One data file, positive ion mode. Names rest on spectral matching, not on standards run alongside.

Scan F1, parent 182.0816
87.0441 387 C4H7O2+ (loss of C5H5NO)
96.0444 415 C5H6NO+ (loss of C4H6O2)
104.1071 99
113.9639 346
119.0494 232 C8H7O+ (loss of CH5NO2)
123.0443 360 C7H7O2+ (loss of C2H5NO)
131.9746 90
136.0761 999 C8H10NO+ (loss of CH2O2)
137.0794 100
140.0346 69 C6H6NO3+ (loss of C3H6)
141.9589 67
147.0443 194 C9H7O2+ (loss of H2O + NH3)
165.0548 411 C9H9O3+ (loss of NH3)
182.0816 298 C9H12NO3+ precursor
What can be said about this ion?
Ion formula C9H12NO3+; adduct and structure open. Observed at 17 s.

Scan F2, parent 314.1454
70.0291 75
70.0655 462
84.0809 380
85.0286 118 C4H5O2+
86.0967 104
89.0598 999 C4H9O2+
90.0632 81
110.0719 72
116.0708 416
129.1027 118
130.0866 70
135.0655 195 C5H11O4+ (loss of C6H13NO5)
137.0464 93
140.0712 85
Identity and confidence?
Ion formula C11H24NO9+; adduct and structure open. Observed at 27 s.

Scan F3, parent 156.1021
78.9973 37
86.0965 999 C5H12N+ (loss of C3H2O2)
87.0999 58
93.0699 17
95.0856 22
97.0077 95
97.0649 35
106.9921 206
110.0715 20
111.0806 23
114.0551 23
125.0028 234
128.1073 87 C7H14NO+ (loss of CO)
156.1021 16 C8H14NO2+ precursor
What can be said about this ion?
Ion formula C8H14NO2+; adduct and structure open. Observed at 144 s.
Candidates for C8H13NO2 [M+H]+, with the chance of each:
0.06 4-butyl-2-methyl-4H-1,3-oxazol-5-one, CCCCC1N=C(C)OC1=O
0.04 2-methyl-4-(2-methylpropyl)-4H-1,3-oxazol-5-one, CC1=NC(CC(C)C)C(=O)O1
0.90 other

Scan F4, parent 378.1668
70.0290 161 C3H4NO+
70.0654 475 C4H8N+
84.0809 123 C5H10N+
86.0965 118 C5H12N+
115.0755 95 C6H11O2+
116.0708 999 C5H10NO2+
117.0742 81
120.0810 374 C8H10N+
136.0760 318 C8H10NO+
185.0924 135 C8H13N2O3+ (loss of C10H11NO3)
189.1028 73 C11H13N2O+ (loss of C7H11NO5)
197.0926 145 C9H13N2O3+ (loss of C9H11NO3)
201.1238 106 C9H17N2O3+ (loss of C9H7NO3)
235.1077 275 C12H15N2O3+ (loss of C6H9NO3)
Annotation?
Likely formula C18H23N3O6 ([M+H]+, ion C18H24N3O6+). Observed at 145 s.
Candidates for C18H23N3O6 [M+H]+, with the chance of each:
0.43 Asp-Phe-Pro, NC(CC(=O)O)C(=O)NC(Cc1ccccc1)C(=O)N1CCCC1C(=O)O
0.57 other

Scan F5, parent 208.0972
84.9598 16
120.0810 999 C8H10N+ phenylalanine immonium
121.0843 93
131.0494 17 C9H7O+ (loss of C2H7NO2)
162.0914 102 C10H12NO+ (loss of CH2O2)
163.0948 11
166.0864 238 C9H12NO2+ (loss of C2H2O)
167.0897 22
Which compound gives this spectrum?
Putatively N-acetylphenylalanine (C11H13NO3, [M+H]+): CC(=O)NC(Cc1ccccc1)C(=O)O. Class: Organic acids and derivatives > Carboxylic acids and derivatives. Observed at 159 s.

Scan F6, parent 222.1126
57.0340 22 C3H5O+ (loss of C9H11NO2)
91.8883 20
113.9640 39
120.0810 999 C8H10N+ phenylalanine immonium
121.0843 102
141.9589 46
155.9749 37
159.9693 40
166.0864 345 C9H12NO2+ (loss of C3H4O)
167.0899 32
176.1073 61 C11H14NO+ (loss of CH2O2)
177.9566 22
200.9731 37
222.1128 31 C12H16NO3+ precursor
What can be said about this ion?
C12H15NO3, [M+H]+, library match (level 2). SMILES CCC(=O)NC(Cc1ccccc1)C(=O)O Isomers are not excluded. Observed at 179 s.

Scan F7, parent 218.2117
70.0654 25
82.9450 32
88.0758 102
95.0856 18 C7H11+ (loss of C5H17NO2)
102.0915 35
106.0864 68
109.1012 15 C8H13+ (loss of C4H15NO2)
114.9883 15
138.0556 16
176.9720 16
177.0911 20
200.2014 82 C12H26NO+ (loss of H2O)
201.1122 14
218.2116 999 C12H28NO2+ precursor
Identity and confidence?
Ion formula C12H28NO2+; adduct and structure open. Likely class: Fatty Acyls. Observed at 183 s.

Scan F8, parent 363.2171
90.9767 589
91.8895 177
95.0857 170 C7H11+
97.0649 789 C6H9O+
99.0442 409 C5H7O2+
101.0598 248 C5H9O2+
113.0598 999 C6H9O2+
119.0856 178 C9H11+
121.0650 331 C8H9O+
123.0808 518 C8H11O+
151.0756 178 C9H11O2+
158.9642 209
281.1898 270 C20H25O+ (loss of CH6O4)
363.2166 307 C21H31O5+ precursor
Best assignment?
Likely formula C21H30O5 ([M+H]+, ion C21H31O5+). Likely class: Steroids and steroid derivatives. Observed at 217 s.
Candidates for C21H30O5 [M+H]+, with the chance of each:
0.09 CC12CCC(=O)C=C1CCC1C2C(O)CC2(C)C(C(O)C(=O)O)CCC12
0.08 CC12CCC3C(CCC4=CC(=O)CC(O)C43C)C1CCC2C(=O)C(O)O
0.08 CC12CCC(=O)C=C1CCC1C2C(=O)CC2(C)C1CCC2(O)C(O)CO
0.07 CC12CCC(=O)C=C1CCC1C2CCC2(C)C(C(=O)C(O)(O)O)CCC12
0.68 other

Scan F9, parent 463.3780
57.0704 373 C4H9+
69.0702 244 C5H9+
71.0858 327 C5H11+
81.0701 163 C6H9+
83.0857 199 C6H11+
85.1012 315 C6H13+
90.9765 172
95.0856 146 C7H11+
109.0649 157 C7H9O+
127.0755 524 C7H11O2+
139.0757 999 C8H11O2+
177.0914 170 C11H13O2+
445.3681 179 C29H49O3+ (loss of H2O)
463.3782 147 C29H51O4+ precursor
What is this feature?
Ion formula C29H51O4+; adduct and structure open. Observed at 457 s.

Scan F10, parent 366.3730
65.9183 34
74.0371 32
77.0574 30
91.8901 36
129.1062 40
284.2948 764 C18H38NO+ (loss of C6H10)
285.2976 180
330.4016 36
366.3730 999 C24H48NO+ precursor
Annotation?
Ion formula C24H48NO+; adduct and structure open. Observed at 472 s.
Candidates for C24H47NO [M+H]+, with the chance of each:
0.17 N-cyclohexyloctadecanamide, CCCCCCCCCCCCCCCCCC(=O)NC1CCCCC1
0.04 N-cyclohexyl-7-ethyl-2-pentylundecanamide, CCCCCC(CCCCC(CC)CCCC)C(=O)NC1CCCCC1
0.79 other

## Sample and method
Sample origin: Mus musculus
Instrument: Q Exactive
Study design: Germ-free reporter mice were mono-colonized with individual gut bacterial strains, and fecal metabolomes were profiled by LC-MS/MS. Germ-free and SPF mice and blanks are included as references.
Sample: material: feces; treatment: mono-colonized with Akkermansia muciniphila
Data set: Mono-Colonized GF Reporter Mice
